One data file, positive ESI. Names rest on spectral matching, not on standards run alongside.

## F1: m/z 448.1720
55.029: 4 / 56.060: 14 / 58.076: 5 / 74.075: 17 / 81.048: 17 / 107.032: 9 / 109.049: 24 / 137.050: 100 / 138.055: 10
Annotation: No annotation. Eluted at 84 s.

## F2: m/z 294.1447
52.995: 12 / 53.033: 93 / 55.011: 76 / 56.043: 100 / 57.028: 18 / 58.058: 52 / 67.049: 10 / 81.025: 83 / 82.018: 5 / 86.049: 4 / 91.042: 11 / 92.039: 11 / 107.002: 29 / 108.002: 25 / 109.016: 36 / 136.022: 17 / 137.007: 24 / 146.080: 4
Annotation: Unknown. Eluted at 67 s.

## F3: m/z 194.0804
51.023: 20 C4H3+ / 53.039: 63 C4H5+ / 54.040: 5 / 55.018: 100 C3H3O+ / 55.936: 4 / 58.065: 6 C3H8N+ / 63.024: 4 / 65.037: 7 C5H5+ / 72.934: 7 / 77.039: 12 C6H5+ / 81.033: 25 C5H5O+ / 93.041: 9 / 107.016: 7
Annotation: The ion is C10H12NO3+. (p = 1.00). Eluted at 32 s.

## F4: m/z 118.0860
56.049: 27 C3H6N+ loss of C2H6O2 / 58.065: 100 C3H8N+ loss of C2H4O2 / 62.981: 8
Annotation: The ion is C5H12NO2+. (p = 1.00). Eluted at 31 s.

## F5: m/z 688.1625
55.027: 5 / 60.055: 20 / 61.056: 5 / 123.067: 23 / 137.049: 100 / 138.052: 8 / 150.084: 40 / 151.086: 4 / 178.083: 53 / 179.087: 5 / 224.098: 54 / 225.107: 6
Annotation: Not annotated. Eluted at 83 s.

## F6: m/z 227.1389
56.046: 6 / 57.032: 5 C3H5O+ / 58.065: 22 C3H8N+ / 67.053: 4 C5H7+ / 68.049: 100 C4H6N+ / 69.054: 14 / 70.063: 8 C4H8N+ / 86.058: 7 C4H8NO+
Annotation: Ion C11H19N2O3+, likely [M+H]+ of C11H18N2O3; structure open. (p = 0.97). Eluted at 58 s.
Candidates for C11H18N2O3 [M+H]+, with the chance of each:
  CC(C)CC1NC(=O)C2C(O)CCN2C1=O, p=10%
  cyclo(L-Leu-L-4-Hyp), CC(C)CC1NC(=O)C2CC(O)CN2C1=O, p=9%
  CCC(C)C1NC(=O)C2C(O)CCN2C1=O, p=6%
  CCC(C)C1NC(=O)C2CC(O)CN2C1=O, p=4%
  other, p=71%

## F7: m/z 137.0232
50.013: 50 / 51.022: 27 C4H3+ loss of C3H2O3 / 53.039: 21 C4H5+ loss of C3O3 / 55.018: 54 C3H3O+ loss of C4H2O2 / 55.934: 20 / 56.979: 36 / 61.007: 63 / 62.014: 100
Annotation: The ion is C7H5O3+. (p = 0.94). Eluted at 44 s.

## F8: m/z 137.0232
51.023: 56 C4H3+ loss of C3H2O3 / 55.017: 75 C3H3O+ loss of C4H2O2 / 55.937: 79 / 61.007: 84 / 61.034: 8 / 62.016: 100 / 63.023: 89 C5H3+ loss of C2H2O3 / 67.012: 31
Annotation: Tentative composition C7H5O3+. (p = 0.61). Eluted at 44 s.

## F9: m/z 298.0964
55.016: 10 / 55.028: 34 C2H3N2+ / 57.037: 5 / 58.992: 5 / 60.990: 5 / 61.010: 91 C2H5S+ / 65.012: 10 C3HN2+ / 67.028: 20 C3H3N2+ / 75.025: 42 C3H7S+ / 77.023: 5 / 77.039: 5 / 81.038: 6 / 82.038: 8 / 84.003: 5 / 84.053: 7 / 90.968: 7 / 92.026: 51 / 95.044: 12 / 119.034: 100 C5H3N4+ / 120.035: 7 / 136.061: 46 C5H6N5+ / 137.062: 5
Annotation: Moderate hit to 5'-methylthioadenosine, CSCC1OC(n2cnc3c(N)ncnc32)C(O)C1O; C11H15N5O3S as [M+H]+. The formula is firmer than the structure. Class: Nucleosides, nucleotides, and analogues > 5-deoxyribonucleosides. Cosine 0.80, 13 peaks. Eluted at 46 s.

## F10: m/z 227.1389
51.022: 19 C4H3+ / 53.003: 7 C3HO+ / 58.065: 45 C3H8N+ / 68.050: 100 C4H6N+ / 69.045: 6 C3H5N2+ / 69.056: 11 / 81.042: 18 / 83.036: 22 / 85.052: 10 / 86.059: 58 C4H8NO+ / 118.965: 18 / 179.203: 12
Annotation: Ion C11H19N2O3+, likely [M+H]+ of C11H18N2O3; structure open. Class: Carboxylic acids and derivatives. (p = 0.93). Eluted at 57 s.
Candidates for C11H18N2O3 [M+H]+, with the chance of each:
  cyclo(L-Leu-L-4-Hyp), CC(C)CC1NC(=O)C2CC(O)CN2C1=O, p=8%
  CC(C)CC1NC(=O)C2C(O)CCN2C1=O, p=4%
  other, p=88%

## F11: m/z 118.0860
51.021: 8 / 56.048: 41 C3H6N+ loss of C2H6O2 / 58.066: 100 C3H8N+ loss of C2H4O2 / 62.981: 22 / 65.042: 27 / 65.925: 34
Annotation: The ion is C5H12NO2+. (p = 0.96). Eluted at 36 s.

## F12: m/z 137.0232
50.013: 21 / 51.022: 100 C4H3+ loss of C3H2O3 / 52.028: 16 / 53.001: 44 C3HO+ loss of C4H4O2 / 53.012: 25 / 55.017: 100 C3H3O+ loss of C4H2O2 / 61.006: 34 / 62.014: 78 / 63.020: 32 / 74.016: 20
Annotation: The ion is C7H5O3+. (p = 0.94). Eluted at 46 s.

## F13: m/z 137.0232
51.023: 100 C4H3+ loss of C3H2O3 / 53.003: 8 C3HO+ loss of C4H4O2 / 54.010: 12 / 55.017: 5 C3H3O+ loss of C4H2O2 / 62.014: 69 / 65.011: 22
Annotation: The ion is C7H5O3+. (p = 0.95). Eluted at 47 s.

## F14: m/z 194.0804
51.022: 19 C4H3+ / 53.039: 55 C4H5+ / 55.018: 100 C3H3O+ / 55.933: 23 / 63.023: 18 C5H3+ / 65.041: 6 / 70.062: 5 / 72.937: 5 / 77.040: 13 C6H5+ / 81.030: 15 / 107.009: 5
Annotation: The ion is C10H12NO3+. (p = 1.00). Eluted at 33 s.

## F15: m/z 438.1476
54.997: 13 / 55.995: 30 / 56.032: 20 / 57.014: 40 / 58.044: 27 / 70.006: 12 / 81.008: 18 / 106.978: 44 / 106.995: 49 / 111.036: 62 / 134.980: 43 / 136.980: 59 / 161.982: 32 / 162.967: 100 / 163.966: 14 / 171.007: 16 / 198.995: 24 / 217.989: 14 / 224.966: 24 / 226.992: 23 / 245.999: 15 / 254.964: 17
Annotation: Unassigned. Eluted at 90 s.

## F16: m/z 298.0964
53.039: 7 / 55.028: 6 C2H3N2+ / 61.010: 47 C2H5S+ / 65.039: 4 / 67.028: 10 C3H3N2+ / 75.025: 15 C3H7S+ / 92.023: 38 C4H2N3+ / 94.042: 14 / 107.031: 6 / 109.050: 12 C4H5N4+ / 119.035: 100 C5H3N4+ / 120.036: 10 / 136.062: 13
Annotation: Level 3: C11H15N5O3S | [M+H]+ | 5'-methylthioadenosine or isomer | C(SC)C1OC(n2cnc3c(N)ncnc32)C(O)C1O. (5-deoxyribonucleosides). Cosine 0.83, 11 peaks. Eluted at 46 s.

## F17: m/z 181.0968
52.030: 5 / 55.054: 7 C4H7+ / 55.934: 8 / 56.046: 4 / 62.981: 7 / 67.040: 5 / 68.049: 20 C4H6N+ / 70.065: 100 C4H8N+ / 80.052: 14 / 97.905: 4
Annotation: The ion is C9H13N2O2+. (p = 0.99). Eluted at 34 s.

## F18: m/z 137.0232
50.014: 67 / 51.023: 28 C4H3+ loss of C3H2O3 / 55.018: 67 C3H3O+ loss of C4H2O2 / 61.007: 9 / 62.014: 100 / 63.021: 31
Annotation: The ion is C7H5O3+. (p = 0.94). Eluted at 49 s.

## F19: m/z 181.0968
51.020: 13 / 51.938: 8 / 53.039: 15 C4H5+ / 54.033: 19 C3H4N+ / 55.934: 29 / 56.048: 19 C3H6N+ / 70.064: 100 C4H8N+ / 77.040: 15
Annotation: The ion is C9H13N2O2+. (p = 0.99). Eluted at 35 s.

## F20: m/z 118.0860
55.933: 19 / 56.048: 10 C3H6N+ loss of C2H6O2 / 58.065: 100 C3H8N+ loss of C2H4O2 / 59.065: 13
Annotation: The ion is C5H12NO2+. (p = 0.98). Eluted at 10 s.

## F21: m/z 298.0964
51.023: 13 / 55.029: 8 C2H3N2+ / 58.997: 14 / 61.010: 75 C2H5S+ / 63.004: 10 / 65.013: 12 C3HN2+ / 67.029: 31 C3H3N2+ / 69.031: 13 / 71.012: 7 C3H3O2+ / 75.025: 24 C3H7S+ / 77.011: 7 / 77.034: 9 / 81.032: 16 / 82.038: 9 C3H4N3+ / 92.022: 24 / 94.040: 12 C4H4N3+ / 104.047: 11 / 109.051: 12 C4H5N4+ / 118.980: 8 / 119.034: 100 C5H3N4+ / 123.046: 7 / 136.061: 51 C5H6N5+
Annotation: Formula C11H15N5O3S, ion [M+H]+. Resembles 5'-methylthioadenosine (n1(C2OC(CSC)C(O)C2O)cnc2c(N)ncnc21) but not peak for peak; possibly an isomer. Compound class: Nucleosides, nucleotides, and analogues > 5-deoxyribonucleosides. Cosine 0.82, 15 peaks. Eluted at 47 s.

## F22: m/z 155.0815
53.038: 47 C4H5+ / 54.034: 52 C3H4N+ / 55.041: 71 / 68.047: 35 / 70.065: 100 C4H8N+ loss of C3H3NO2 / 71.068: 47
Annotation: Ion C7H11N2O2+, likely [M+H]+ of C7H10N2O2; structure open. (p = 1.00). Eluted at 30 s.
Candidates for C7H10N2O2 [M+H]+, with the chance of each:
  Cyclo-prolylglycine, O=C1NCC(=O)N2CCCC12, p=14%
  other, p=86%

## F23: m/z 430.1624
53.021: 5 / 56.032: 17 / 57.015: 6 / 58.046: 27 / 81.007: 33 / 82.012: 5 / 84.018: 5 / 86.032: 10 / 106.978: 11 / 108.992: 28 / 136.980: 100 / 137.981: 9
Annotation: Not annotated. Eluted at 91 s.

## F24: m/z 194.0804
51.022: 30 C4H3+ / 53.039: 78 C4H5+ / 55.018: 100 C3H3O+ / 55.932: 12 / 56.023: 9 / 57.021: 7 / 63.022: 13 C5H3+ / 64.029: 12 / 65.036: 20 / 72.934: 17 / 80.942: 9 / 81.033: 64 C5H5O+ / 82.036: 5 / 91.013: 6 / 92.023: 6 / 107.012: 12 / 118.061: 5
Annotation: The ion is C10H12NO3+. (p = 1.00). Eluted at 33 s.

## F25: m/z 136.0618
51.011: 19 / 53.012: 5 C2HN2+ loss of C3H5N3 / 55.027: 41 / 62.014: 19 / 65.013: 100 C3HN2+ loss of C2H5N3 / 66.021: 34 / 91.016: 8
Annotation: The ion is C5H6N5+. Class: Imidazopyrimidines. Possibly formed in the source. (p = 1.00). Eluted at 29 s.

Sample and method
Source: Antarctic bacteria
Acquired on: Agilent QTOF
Preparation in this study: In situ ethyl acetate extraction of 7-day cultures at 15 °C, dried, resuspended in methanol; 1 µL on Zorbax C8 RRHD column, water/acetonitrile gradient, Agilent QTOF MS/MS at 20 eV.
Medium: CGA
Treatment: lipopolysaccharide (LPS)
Study: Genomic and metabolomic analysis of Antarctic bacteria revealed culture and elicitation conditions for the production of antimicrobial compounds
